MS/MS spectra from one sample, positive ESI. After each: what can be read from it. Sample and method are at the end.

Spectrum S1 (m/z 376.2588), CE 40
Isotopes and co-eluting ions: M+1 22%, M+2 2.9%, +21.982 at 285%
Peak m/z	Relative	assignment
57.071	225	C4H9+
125.071	29	C6H9N2O+
126.055	30	C6H8NO2+
208.145	18	C11H18N3O+ (loss of C10H16O2)
209.129	89	C11H17N2O2+ (loss of C10H17NO)
214.886	13
218.129	30	C12H16N3O+ (loss of C9H18O2)
219.114	19	C12H15N2O2+ (loss of C9H19NO)
275.175	55	C16H23N2O2+ (loss of C5H11NO)
292.202	71	C16H26N3O2+ (loss of C5H8O)
293.185	73
302.186	147	C17H24N3O2+ (loss of C4H10O)
358.249	12	C21H32N3O2+ (loss of H2O)
376.259	999	C21H34N3O3+ (precursor)
Result: Ion formula C21H34N3O3+; adduct and structure open. Class: Benzene and substituted derivatives. Confidence 0.97. Elutes at 382 s.

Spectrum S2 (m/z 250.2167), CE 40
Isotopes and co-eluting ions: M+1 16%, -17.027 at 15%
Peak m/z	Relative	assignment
57.071	110	C4H9+ (loss of C12H19NO)
59.050	72	C3H7O+ (loss of C13H21N)
67.055	15	C5H7+ (loss of C11H21NO)
69.070	25	C5H9+ (loss of C11H19NO)
71.086	120	C5H11+ (loss of C11H17NO)
80.050	34	C5H6N+ (loss of C11H22O)
81.070	32	C6H9+ (loss of C10H19NO)
88.076	13	C4H10NO+ (loss of C12H18)
93.070	15	C7H9+ (loss of C9H19NO)
95.086	29	C7H11+ (loss of C9H17NO)
107.086	15	C8H11+ (loss of C8H17NO)
109.065	13	C7H9O+ (loss of C9H19N)
145.028	15
250.217	999	C16H28NO+ (precursor)
Result: Best ion formula, uncertain: C16H28NO+. Confidence 0.83. Elutes at 366 s.

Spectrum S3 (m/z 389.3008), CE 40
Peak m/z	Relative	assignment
67.055	141	C5H7+
69.071	106	C5H9+
70.066	809	C4H8N+
72.081	113	C4H10N+
81.070	207	C6H9+
88.076	109	C4H10NO+
95.086	111	C7H11+
105.070	108	C8H9+
306.244	273	C19H32NO2+ (loss of CH9NO3)
353.280	672	C20H37N2O3+ (loss of 2 H2O)
357.130	332
371.291	999	C20H39N2O4+ (loss of H2O)
372.294	110
389.305	143	C20H41N2O5+ (precursor)
Result: C20H41N2O5+; most likely C20H40N2O5 as [M+H]+. No structure assigned. Confidence 0.92. Elutes at 363 s.

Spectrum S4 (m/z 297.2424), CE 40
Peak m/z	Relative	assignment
67.055	412	C5H7+
69.071	234	C5H9+
79.055	169	C6H7+
81.070	500	C6H9+
93.070	228	C7H9+
95.086	436	C7H11+
109.102	294	C8H13+ (loss of C10H20O3)
121.101	179	C9H13+ (loss of C9H20O3)
135.117	157	C10H15+ (loss of C8H18O3)
217.896	171
261.221	212	C18H29O+ (loss of 2 H2O)
279.157	490
279.232	999	C18H31O2+ (loss of H2O)
283.030	351
Result: Ion formula C18H33O3+; adduct and structure open. Confidence 1.00. Elutes at 377 s.

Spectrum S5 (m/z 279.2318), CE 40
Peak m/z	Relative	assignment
67.055	337	C5H7+
69.071	171	C5H9+
79.055	113	C6H7+
81.070	457	C6H9+ (loss of C12H22O2)
93.070	182	C7H9+ (loss of C11H22O2)
95.086	413	C7H11+ (loss of C11H20O2)
107.086	127	C8H11+ (loss of C10H20O2)
109.101	200	C8H13+ (loss of C10H18O2)
121.101	130	C9H13+ (loss of C9H18O2)
123.117	119	C9H15+ (loss of C9H16O2)
149.023	182
219.057	114
261.221	183	C18H29O+ (loss of H2O)
279.232	999	C18H31O2+ (precursor)
Result: Ion formula C18H31O2+; adduct and structure open. Confidence 1.00. Elutes at 376 s.

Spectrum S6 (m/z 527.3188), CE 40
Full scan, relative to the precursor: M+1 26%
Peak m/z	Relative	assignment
64.978	6
95.086	6	C7H11+
111.081	6	C7H11O+
185.042	27	C6H10NaO5+
203.053	30	C6H12NaO6+
227.053	7	C8H12NaO6+
347.256	65	C20H36NaO3+ (loss of C6H12O6)
365.105	8
365.265	35
465.319	19	C25H46NaO6+ (loss of CH2O3)
509.311	12	C26H46NaO8+ (loss of H2O)
527.320	999	C26H48NaO9+ (precursor)
Result: C26H48NaO9+; most likely C26H48O9 as [M+Na]+. No structure assigned. Confidence 0.94. Elutes at 370 s.

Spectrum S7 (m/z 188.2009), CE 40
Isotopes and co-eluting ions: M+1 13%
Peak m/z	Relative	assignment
57.071	428	C4H9+ (loss of C7H17NO)
58.066	726	C3H8N+ (loss of C8H18O)
59.050	26
71.086	427	C5H11+ (loss of C6H15NO)
76.076	999	C3H10NO+ (loss of C8H16)
146.060	32
188.201	782	C11H26NO+ (precursor)
Result: C11H26NO+; most likely C11H25NO as [M+H]+. No structure assigned. Confidence 1.00. Elutes at 370 s.

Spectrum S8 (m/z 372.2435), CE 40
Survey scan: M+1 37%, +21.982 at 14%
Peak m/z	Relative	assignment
236.131	7
251.155	17	C17H19N2+ (loss of C8H11N)
328.193	15
356.212	310	C24H26N3+ (loss of CH4)
357.217	50
360.182	7
372.243	999	C25H30N3+ (precursor)
Result: Ion formula C25H30N3+; adduct and structure open. Class: Benzene and substituted derivatives. Confidence 1.00. Elutes at 371 s.

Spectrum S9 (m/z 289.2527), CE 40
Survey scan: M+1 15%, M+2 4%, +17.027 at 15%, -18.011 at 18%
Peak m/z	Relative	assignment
69.071	174	C5H9+
81.071	249	C6H9+
90.977	388
93.070	491	C7H9+ (loss of C13H24O)
95.050	499	C6H7O+ (loss of C14H26)
95.086	222	C7H11+ (loss of C13H22O)
105.070	122	C8H9+ (loss of C12H24O)
107.086	176	C8H11+ (loss of C12H22O)
109.102	136	C8H13+ (loss of C12H20O)
119.086	117	C9H11+ (loss of C11H22O)
121.101	146	C9H13+ (loss of C11H20O)
220.935	247
228.233	155
289.253	999	C20H33O+ (precursor)
Result: Ion formula C20H33O+; adduct and structure open. Confidence 1.00. Elutes at 369 s.

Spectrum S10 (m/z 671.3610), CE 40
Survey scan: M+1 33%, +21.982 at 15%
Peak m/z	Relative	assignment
91.966	10
185.042	93	C6H10NaO5+
203.053	163	C6H12NaO6+
215.208	44
215.234	54
300.953	26
329.245	169	C20H34NaO2+
347.255	40	C20H36NaO3+
491.298	34	C26H44NaO7+ (loss of C6H12O6)
509.308	269	C26H46NaO8+ (loss of C6H10O5)
510.308	13
609.359	15
653.349	19	C32H54NaO12+ (loss of H2O)
671.361	999	C32H56NaO13+ (precursor)
Result: C32H56NaO13+; most likely C32H56O13 as [M+Na]+. No structure assigned. Confidence 0.94. Elutes at 367 s.

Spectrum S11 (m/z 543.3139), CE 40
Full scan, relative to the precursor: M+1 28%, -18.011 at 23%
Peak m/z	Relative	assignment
185.043	8	C6H10NaO5+
203.053	47	C6H12NaO6+
300.965	12
363.250	51	C20H36NaO4+ (loss of C6H12O6)
381.261	35	C20H38NaO5+ (loss of C6H10O5)
455.262	13	C22H40NaO8+ (loss of C4H8O2)
481.312	14
483.293	12	C24H44NaO8+ (loss of C2H4O2)
525.300	9
543.314	999	C26H48NaO10+ (precursor)
Result: C26H48NaO10+; most likely C26H48O10 as [M+Na]+. No structure assigned. Confidence 0.96. Elutes at 364 s.

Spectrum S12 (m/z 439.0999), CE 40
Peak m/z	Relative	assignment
64.978	28
67.055	19	C5H7+
81.070	27	C6H9+
93.070	18	C7H9+
95.086	23	C7H11+
107.086	19	C8H11+
185.042	160	C6H10NaO5+
267.169	20
277.047	190	C15H10NaO4+ (loss of C6H10O5)
300.941	20
300.982	28
323.219	43
371.181	38
439.100	999	C21H20NaO9+ (precursor)
Result: C21H20NaO9+; most likely C21H20O9 as [M+Na]+. No structure assigned. Confidence 0.96. Elutes at 368 s.

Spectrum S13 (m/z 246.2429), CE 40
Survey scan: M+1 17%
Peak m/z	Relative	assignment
57.071	42	C4H9+ (loss of C10H23NO2)
70.066	59
71.086	10	C5H11+ (loss of C9H21NO2)
84.960	9
85.102	9	C6H13+ (loss of C8H19NO2)
88.076	102
102.092	27
106.087	59
158.929	7
202.217	7	C12H28NO+ (loss of C2H4O)
214.883	19
228.233	59	C14H30NO+ (loss of H2O)
232.929	8
246.243	999	C14H32NO2+ (precursor)
Result: Ion formula C14H32NO2+; adduct and structure open. Confidence 1.00. Elutes at 369 s.

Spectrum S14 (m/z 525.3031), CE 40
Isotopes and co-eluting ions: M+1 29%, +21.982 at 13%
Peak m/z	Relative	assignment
109.065	9	C7H9O+
185.042	23	C6H10NaO5+
214.845	16
214.865	20
227.053	12	C8H12NaO6+
293.207	16
300.977	11
363.250	39	C20H36NaO4+ (loss of C6H10O5)
381.260	16
423.271	13	C22H40NaO6+ (loss of C4H6O3)
463.303	82	C25H44NaO6+ (loss of CH2O3)
465.281	18	C24H42NaO7+ (loss of C2H4O2)
507.293	40	C26H44NaO8+ (loss of H2O)
525.304	999	C26H46NaO9+ (precursor)
Result: C26H46NaO9+; most likely C26H46O9 as [M+Na]+. No structure assigned. Confidence 0.97. Elutes at 381 s.

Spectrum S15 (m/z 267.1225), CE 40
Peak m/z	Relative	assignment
55.055	68	C4H7+
57.034	235	C3H5O+
61.029	171	C2H5O2+
69.034	536	C4H5O+ (loss of C10H14O4)
81.034	68	C5H5O+ (loss of C9H14O4)
83.050	164	C5H7O+ (loss of C9H12O4)
85.029	209	C4H5O2+ (loss of C10H14O3)
91.039	139	C3H7O3+ (loss of C11H12O2)
93.070	429	C7H9+ (loss of C7H10O5)
105.070	95	C8H9+ (loss of C6H10O5)
111.044	137	C6H7O2+ (loss of C8H12O3)
121.065	999	C8H9O+ (loss of C6H10O4)
129.055	188	C6H9O3+ (loss of C8H10O2)
147.065	172	C6H11O4+ (loss of C8H8O)
Result: Ion formula C14H19O5+; adduct and structure open. Confidence 1.00. Elutes at 381 s.
Candidates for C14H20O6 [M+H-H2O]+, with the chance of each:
Cc1ccc(C2OC(CO)C(O)C(C(O)CO)O2)cc1, p=0.06
Cc1ccc(C2OCC(O)C(C(O)C(O)CO)O2)cc1, p=0.06
none of these, p=0.88

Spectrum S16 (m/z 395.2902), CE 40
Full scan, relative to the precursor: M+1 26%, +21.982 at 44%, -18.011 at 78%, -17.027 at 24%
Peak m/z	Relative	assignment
67.055	187	C5H7+
70.066	697	C4H8N+
81.070	169	C6H9+
87.092	253	C4H11N2+
88.076	138	C4H10NO+
95.086	68	C7H11+
147.080	107	C10H11O+
163.076	83	C10H11O2+
245.190	81	C17H25O+ (loss of C5H14N2O3)
330.243	144	C21H32NO2+ (loss of CH7NO2)
359.269	379	C22H35N2O2+ (loss of 2 H2O)
377.279	999	C22H37N2O3+ (loss of H2O)
378.274	97
395.290	699	C22H39N2O4+ (precursor)
Result: Ion formula C22H39N2O4+; adduct and structure open. Confidence 0.99. Elutes at 381 s.

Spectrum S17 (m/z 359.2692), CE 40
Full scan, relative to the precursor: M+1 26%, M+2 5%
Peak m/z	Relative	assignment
67.055	101	C5H7+
72.081	274	C4H10N+
79.055	100	C6H7+
93.070	103	C7H9+
129.070	69	C10H9+
145.065	124	C10H9O+
147.080	137	C10H11O+
159.080	81	C11H11O+
175.075	125	C11H11O2+ (loss of C11H24N2)
201.091	143	C13H13O2+ (loss of C9H22N2)
243.175	73	C17H23O+ (loss of C5H12N2O)
271.169	141	C18H23O2+ (loss of C4H12N2)
342.242	352	C22H32NO2+ (loss of NH3)
359.269	999	C22H35N2O2+ (precursor)
Result: Best ion formula, uncertain: C22H35N2O2+. Confidence 0.76. Elutes at 369 s.

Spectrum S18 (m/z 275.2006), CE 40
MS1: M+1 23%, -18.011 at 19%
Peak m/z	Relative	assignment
81.070	66	C6H9+ (loss of C12H18O2)
91.055	136	C7H7+ (loss of C11H20O2)
93.070	70	C7H9+ (loss of C11H18O2)
105.070	255	C8H9+ (loss of C10H18O2)
119.086	161	C9H11+ (loss of C9H16O2)
131.086	67	C10H11+ (loss of C8H16O2)
133.101	174	C10H13+ (loss of C8H14O2)
145.101	74	C11H13+ (loss of C7H14O2)
147.117	160	C11H15+ (loss of C7H12O2)
149.108	105
159.117	71	C12H15+ (loss of C6H12O2)
215.107	61
257.189	77
275.202	999	C18H27O2+ (precursor)
Result: Ion formula C18H27O2+; adduct and structure open. Confidence 1.00. Elutes at 380 s.

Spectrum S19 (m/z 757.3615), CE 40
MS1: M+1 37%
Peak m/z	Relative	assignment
184.074	69	C9H12O4+•
185.042	285	C6H10NaO5+
203.053	52	C6H12NaO6+
245.064	312	C8H14NaO7+
289.054	267	C9H14NaO9+
329.244	270	C20H34NaO2+
347.256	197	C20H36NaO3+
491.300	200
509.311	110
551.323	141
595.309	151	C29H48NaO11+ (loss of C6H10O5)
713.371	177	C34H58NaO14+ (loss of CO2)
739.350	95	C35H56NaO15+ (loss of H2O)
757.361	999	C35H58NaO16+ (precursor)
Result: C35H58NaO16+; most likely C35H58O16 as [M+Na]+. No structure assigned. Confidence 0.92. Elutes at 364 s.
Candidates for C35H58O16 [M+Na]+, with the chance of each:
C=CC(C)(CCC=C(C)CCC=C(C)CCC(OC1OC(CO)C(O)C(O)C1O)C(C)(C)O)OC1OC(COC(=O)CC(=O)O)C(O)C(O)C1O (in silico), p=0.16
none of these, p=0.84

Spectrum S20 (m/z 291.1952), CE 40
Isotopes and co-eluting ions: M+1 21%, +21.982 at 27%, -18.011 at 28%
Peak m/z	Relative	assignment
55.055	242	C4H7+
67.055	141	C5H7+
69.071	236	C5H9+
79.055	160	C6H7+
81.070	343	C6H9+
93.070	170	C7H9+ (loss of C11H18O3)
95.086	243	C7H11+ (loss of C11H16O3)
105.070	134	C8H9+ (loss of C10H18O3)
107.086	149	C8H11+ (loss of C10H16O3)
109.102	156	C8H13+ (loss of C10H14O3)
119.086	201	C9H11+ (loss of C9H16O3)
135.081	170	C9H11O+ (loss of C9H16O2)
273.185	310	C18H25O2+ (loss of H2O)
291.195	999	C18H27O3+ (precursor)
Result: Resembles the [M+H-H2O]+ spectrum of FA 18:3;O2 (m/z 293.2111); the precursor differs by -H2. That gives C18H27O3+. The scaffold is a hypothesis. Elutes at 385 s.

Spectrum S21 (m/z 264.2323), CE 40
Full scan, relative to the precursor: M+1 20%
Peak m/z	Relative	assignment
55.055	7	C4H7+
57.071	94	C4H9+
59.050	56	C3H7O+
69.071	17	C5H9+ (loss of C12H21NO)
71.086	96	C5H11+ (loss of C12H19NO)
81.070	9	C6H9+ (loss of C11H21NO)
84.960	8
94.066	46	C6H8N+ (loss of C11H22O)
95.086	6	C7H11+ (loss of C10H19NO)
98.976	7
109.101	5	C8H13+ (loss of C9H17NO)
122.071	7
215.939	17
264.232	999	C17H30NO+ (precursor)
Result: Ion formula C17H30NO+; adduct and structure open. Confidence 0.95. Elutes at 369 s.

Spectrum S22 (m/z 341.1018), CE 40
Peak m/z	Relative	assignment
81.070	105	C6H9+
95.086	79	C7H11+
109.065	199	C7H9O+
220.052	101	C15H8O2+•
235.075	229	C16H11O2+ (loss of C3H6O4)
263.070	258	C17H11O3+ (loss of C2H6O3)
265.050	157	C16H9O4+ (loss of C3H8O2)
280.073	139	C17H12O4+•
295.096	319	C18H15O4+ (loss of CH2O2)
308.068	121	C18H12O5+•
323.091	999	C19H15O5+ (loss of H2O)
323.260	128
324.095	98
341.099	146	C19H17O6+ (precursor)
Result: C19H17O6+; most likely C19H16O6 as [M+H]+. No structure assigned. Confidence 0.96. Elutes at 373 s.

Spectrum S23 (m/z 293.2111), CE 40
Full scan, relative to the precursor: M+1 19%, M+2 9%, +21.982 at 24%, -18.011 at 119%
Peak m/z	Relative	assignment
55.055	183	C4H7+
67.055	258	C5H7+
69.071	193	C5H9+
79.055	193	C6H7+
81.070	373	C6H9+
93.070	238	C7H9+
95.086	305	C7H11+ (loss of C11H18O3)
107.086	234	C8H11+ (loss of C10H18O3)
109.101	213	C8H13+ (loss of C10H16O3)
121.101	166	C9H13+ (loss of C9H16O3)
216.230	159
262.073	155
275.200	518	C18H27O2+ (loss of H2O)
293.210	999	C18H29O3+ (precursor)
Result: Ion formula C18H29O3+; adduct and structure open. Confidence 1.00. Elutes at 374 s.

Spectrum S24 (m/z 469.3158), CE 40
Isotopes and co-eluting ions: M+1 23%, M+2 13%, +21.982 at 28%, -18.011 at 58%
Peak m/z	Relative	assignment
64.978	467
69.071	423	C5H9+
81.070	548	C6H9+
93.070	428	C7H9+
95.050	999	C6H7O+
95.086	422	C7H11+
107.086	268	C8H11+
109.065	264	C7H9O+
109.102	292	C8H13+
111.081	298	C7H11O+
123.117	283	C9H15+
300.949	349
307.263	588	C20H35O2+ (loss of C6H10O5)
335.220	525
Result: Ion C26H45O7+; neutral C26H44O7, RDBE 5; structure open. Elutes at 376 s.

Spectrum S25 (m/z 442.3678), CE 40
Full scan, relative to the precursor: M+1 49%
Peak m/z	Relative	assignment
64.978	18
67.055	19	C5H7+
81.071	21	C6H9+
93.070	15	C7H9+
95.086	24	C7H11+
107.086	17	C8H11+
109.101	17	C8H13+
110.097	15	C7H12N+
122.096	14	C8H12N+
213.920	71
260.201	77	C17H26NO+ (loss of C12H22O)
300.953	17
424.359	32	C29H46NO+ (loss of H2O)
442.369	999	C29H48NO2+ (precursor)
Result: Ion formula C29H48NO2+; adduct and structure open. Confidence 0.96. Elutes at 363 s.

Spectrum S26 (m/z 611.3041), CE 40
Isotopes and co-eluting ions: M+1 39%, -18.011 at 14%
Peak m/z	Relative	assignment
67.920	18
67.924	23
107.086	14	C8H11+
203.052	22	C6H12NaO6+
233.881	20
243.976	17
245.064	135	C8H14NaO7+
289.053	295	C9H14NaO9+
294.986	18
300.976	108
345.239	111
363.251	117	C20H36NaO4+
567.316	125	C28H48NaO10+ (loss of CO2)
611.302	999	C29H48NaO12+ (precursor)
Result: C29H48NaO12+; most likely C29H48O12 as [M+Na]+. No structure assigned. Confidence 0.94. Elutes at 384 s.

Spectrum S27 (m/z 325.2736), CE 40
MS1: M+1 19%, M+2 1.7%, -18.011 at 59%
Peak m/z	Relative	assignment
55.055	182	C4H7+
69.071	450	C5H9+
81.070	489	C6H9+
83.086	286	C6H11+
93.070	412	C7H9+
95.050	334	C6H7O+
95.086	401	C7H11+
107.086	246	C8H11+
109.065	190	C7H9O+
109.101	245	C8H13+
121.101	227	C9H13+
123.117	214	C9H15+
307.263	199
325.274	999	C20H37O3+ (precursor)
Result: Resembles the [M+H]+ spectrum of FA 20:3;O2 (m/z 339.2530); the precursor differs by +H2 -O. Likely C20H36O3, observed as [M+H]+. Reads as a carbonyl reduced to CH2. The link is tentative. Elutes at 374 s.

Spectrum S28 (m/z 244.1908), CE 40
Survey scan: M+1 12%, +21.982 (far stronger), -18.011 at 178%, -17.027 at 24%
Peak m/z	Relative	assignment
55.055	61	C4H7+ (loss of C9H19NO3)
67.055	52	C5H7+ (loss of C8H19NO3)
69.071	66	C5H9+ (loss of C8H17NO3)
81.070	107	C6H9+ (loss of C7H17NO3)
83.086	107	C6H11+ (loss of C7H15NO3)
95.086	98	C7H11+ (loss of C6H15NO3)
97.102	72	C7H13+ (loss of C6H13NO3)
107.086	78	C8H11+ (loss of C5H15NO3)
121.101	69	C9H13+ (loss of C4H13NO3)
163.148	105	C12H19+ (loss of CH7NO3)
180.175	168	C12H22N+ (loss of CH2O2 + H2O)
213.866	174
226.180	999	C13H24NO2+ (loss of H2O)
227.184	69
Result: C13H26NO3+; most likely C13H25NO3 as [M+H]+. No structure assigned. Class: Fatty Acyls. Confidence 0.97. Elutes at 378 s.
Candidates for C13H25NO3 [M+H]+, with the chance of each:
13-amino-13-oxotridecanoic acid, NC(=O)CCCCCCCCCCCC(=O)O (in silico), p=0.21
none of these, p=0.79

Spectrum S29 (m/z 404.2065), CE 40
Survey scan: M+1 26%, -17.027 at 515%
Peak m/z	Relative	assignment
69.034	117	C4H5O+
83.050	44	C5H7O+
93.070	158	C7H9+
105.070	999	C8H9+
106.074	36
111.044	39
121.065	432	C8H9O+
129.055	51	C6H9O3+
136.062	56
147.065	52	C6H11O4+
214.989	64
267.123	62	C14H19O5+ (loss of C8H11NO)
268.100	39
387.180	58	C22H27O6+ (loss of NH3)
Result: Ion formula C22H30NO6+; adduct and structure open. Confidence 1.00. Elutes at 381 s.

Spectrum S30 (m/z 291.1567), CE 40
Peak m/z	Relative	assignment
55.055	419	C4H7+
67.055	161	C5H7+
69.071	562	C5H9+
81.070	587	C6H9+
83.050	170	C5H7O+
83.086	269	C6H11+
93.070	207	C7H9+ (loss of C8H15NaO4)
95.086	512	C7H11+ (loss of C8H13NaO4)
107.086	228	C8H11+ (loss of C7H13NaO4)
109.101	353	C8H13+ (loss of C7H11NaO4)
121.101	199	C9H13+ (loss of C6H11NaO4)
123.117	241	C9H15+ (loss of C6H9NaO4)
137.133	162	C10H17+ (loss of C5H7NaO4)
291.157	999	C15H24NaO4+ (precursor)
Result: C15H24NaO4+; most likely C15H24O4 as [M+Na]+. No structure assigned. Confidence 0.94. Elutes at 360 s.

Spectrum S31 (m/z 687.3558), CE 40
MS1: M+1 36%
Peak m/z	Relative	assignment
185.042	30	C6H10NaO5+
203.053	36	C6H12NaO6+
227.052	15	C8H12NaO6+
300.950	20
345.239	30
363.250	28	C20H36NaO4+
405.264	17	C24H37O5+
445.292	86	C25H42NaO5+
447.274	19	C24H40NaO6+
463.301	16
507.292	152	C26H44NaO8+ (loss of C6H12O6)
525.302	61
625.354	28
687.355	999	C32H56NaO14+ (precursor)
Result: C32H56NaO14+; most likely C32H56O14 as [M+Na]+. No structure assigned. Confidence 0.95. Elutes at 362 s.

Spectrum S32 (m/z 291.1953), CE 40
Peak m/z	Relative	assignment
55.055	721	C4H7+
67.055	266	C5H7+
69.071	940	C5H9+
81.070	999	C6H9+
83.050	381	C5H7O+
83.086	471	C6H11+
93.070	378	C7H9+ (loss of C11H18O3)
95.086	904	C7H11+ (loss of C11H16O3)
107.086	413	C8H11+ (loss of C10H16O3)
109.101	649	C8H13+ (loss of C10H14O3)
121.101	303	C9H13+ (loss of C9H14O3)
123.117	435	C9H15+ (loss of C9H12O3)
137.133	289	C10H17+ (loss of C8H10O3)
291.196	825	C18H27O3+ (precursor)
Result: Ion formula C18H27O3+; adduct and structure open. Confidence 0.99. Elutes at 364 s.

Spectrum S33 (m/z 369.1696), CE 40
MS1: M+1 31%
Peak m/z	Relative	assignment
56.966	39
69.034	32
105.070	999	C8H9+
106.074	34
119.049	37
199.065	21
213.080	32
215.057	35
229.075	71
241.112	30
251.096	30
269.106	95
333.173	62
351.183	65
Result: Ion formula C22H25O5+; adduct and structure open. This ion alone may not settle the call. Confidence 0.97. Elutes at 383 s.

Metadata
Sample origin: Triticum aestivum
Mass spectrometer: Thermo Q Exactive HF-X Orbitrap
Extract: 80% methanol
Method: positive polarity, C18
Material: grain
Strain: Zhoumai 22
This injection: cultivar: ZM22; chromatography: Reversed phase; Thermo Hypersil GOLD C18 (100 x 2.1mm, 1.9um)
Title: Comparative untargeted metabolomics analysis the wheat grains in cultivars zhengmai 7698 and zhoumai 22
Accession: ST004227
